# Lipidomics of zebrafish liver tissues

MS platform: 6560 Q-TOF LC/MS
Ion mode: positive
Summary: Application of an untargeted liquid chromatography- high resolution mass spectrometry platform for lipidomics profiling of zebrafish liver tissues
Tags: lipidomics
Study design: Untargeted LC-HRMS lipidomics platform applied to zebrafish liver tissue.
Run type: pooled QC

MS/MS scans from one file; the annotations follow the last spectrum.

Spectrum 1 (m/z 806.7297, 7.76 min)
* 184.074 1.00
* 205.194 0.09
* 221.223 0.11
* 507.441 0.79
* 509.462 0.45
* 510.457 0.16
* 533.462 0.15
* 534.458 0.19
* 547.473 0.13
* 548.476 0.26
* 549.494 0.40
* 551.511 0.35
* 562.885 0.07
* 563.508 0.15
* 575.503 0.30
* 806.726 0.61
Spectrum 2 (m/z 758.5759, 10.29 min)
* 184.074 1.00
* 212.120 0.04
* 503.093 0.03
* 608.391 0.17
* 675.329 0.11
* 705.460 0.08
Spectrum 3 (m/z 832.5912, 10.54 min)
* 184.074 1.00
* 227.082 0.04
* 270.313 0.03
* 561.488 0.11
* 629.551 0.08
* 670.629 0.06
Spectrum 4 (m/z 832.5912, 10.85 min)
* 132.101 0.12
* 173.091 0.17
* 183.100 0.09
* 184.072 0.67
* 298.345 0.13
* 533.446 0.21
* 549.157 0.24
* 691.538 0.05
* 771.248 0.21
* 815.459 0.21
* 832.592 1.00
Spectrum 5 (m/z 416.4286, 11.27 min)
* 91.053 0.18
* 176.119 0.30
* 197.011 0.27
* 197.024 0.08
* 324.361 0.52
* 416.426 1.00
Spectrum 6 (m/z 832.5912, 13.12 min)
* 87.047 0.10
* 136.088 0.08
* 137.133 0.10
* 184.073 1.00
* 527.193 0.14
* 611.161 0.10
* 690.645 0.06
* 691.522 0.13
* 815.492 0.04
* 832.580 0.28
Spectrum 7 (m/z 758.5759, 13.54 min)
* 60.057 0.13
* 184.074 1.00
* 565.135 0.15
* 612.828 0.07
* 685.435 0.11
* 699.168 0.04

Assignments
1 (806.7297): Lipid: TG 47:2 (C50H92O6, [M+NH4]+). Only the total of carbons and double bonds is known.
Assigned peaks: 205.194 C15H25+; 507.441 C32H59O4+; 547.473 C35H63O4+; 548.476 C35H64O4+•; 575.503 C37H67O4+; 806.726 precursor
2 (758.5759): Level 3: PC 34:2 | C42H80NO8P | [M+H]+. Only the total of carbons and double bonds is known.
Assigned peaks: 184.074 C5H15NO4P+
3 (832.5912): [M+H]+ of PC 40:7, C48H82NO8P (rule-based lipid annotation).
Assigned peaks: 184.074 C5H15NO4P+; 561.488 C36H65O4+; 629.551 C41H73O4+
4 (832.5912): Fragments are those of a phosphatidylcholine. Mass fits PC 40:7, C48H82NO8P, as [M+H]+.
Assigned peaks: 132.101 C6H14NO2+; 184.072 C9H12O4+•; 298.345 C20H44N+; 832.592 precursor
5 (416.4286): Ion formula C29H54N+; adduct and structure open. Likely class: Benzene and substituted derivatives. Confidence 0.97.
Assigned peaks: 91.053 C7H7+; 324.361 C22H46N+ (C7H8 lost); 416.426 precursor
Possible structures (probability): benzyl-icosyl-dimethylazanium, CCCCCCCCCCCCCCCCCCCC[N+](C)(C)Cc1ccccc1 as [M]+ (0.26); N-benzyldocosan-1-amine, CCCCCCCCCCCCCCCCCCCCCCNCc1ccccc1 as [M+H]+ (0.20); benzyl-methyl-octadecyl-propylazanium, CCCCCCCCCCCCCCCCCC[N+](C)(CCC)Cc1ccccc1 as [M]+ (0.11); benzyl-dimethyl-(2-methylnonadecyl)azanium, CCCCCCCCCCCCCCCCCC(C)C[N+](C)(C)Cc1ccccc1 as [M]+ (0.10); benzyl-icosan-3-yl-dimethylazanium, CCCCCCCCCCCCCCCCCC(CC)[N+](C)(C)Cc1ccccc1 as [M]+ (0.07); something else (0.26)
6 (832.5912): phosphatidylcholine; PC 40:7; C48H82NO8P; [M+H]+. Sum composition; the individual chains are not resolved.
Assigned peaks: 137.133 C10H17+; 184.073 C5H15NO4P+; 832.580 precursor
7 (758.5759): Fragments are those of a phosphatidylcholine. Mass fits PC 34:2, C42H80NO8P, as [M+H]+. Only the total of carbons and double bonds is known.
Assigned peaks: 184.074 C12H10NO+
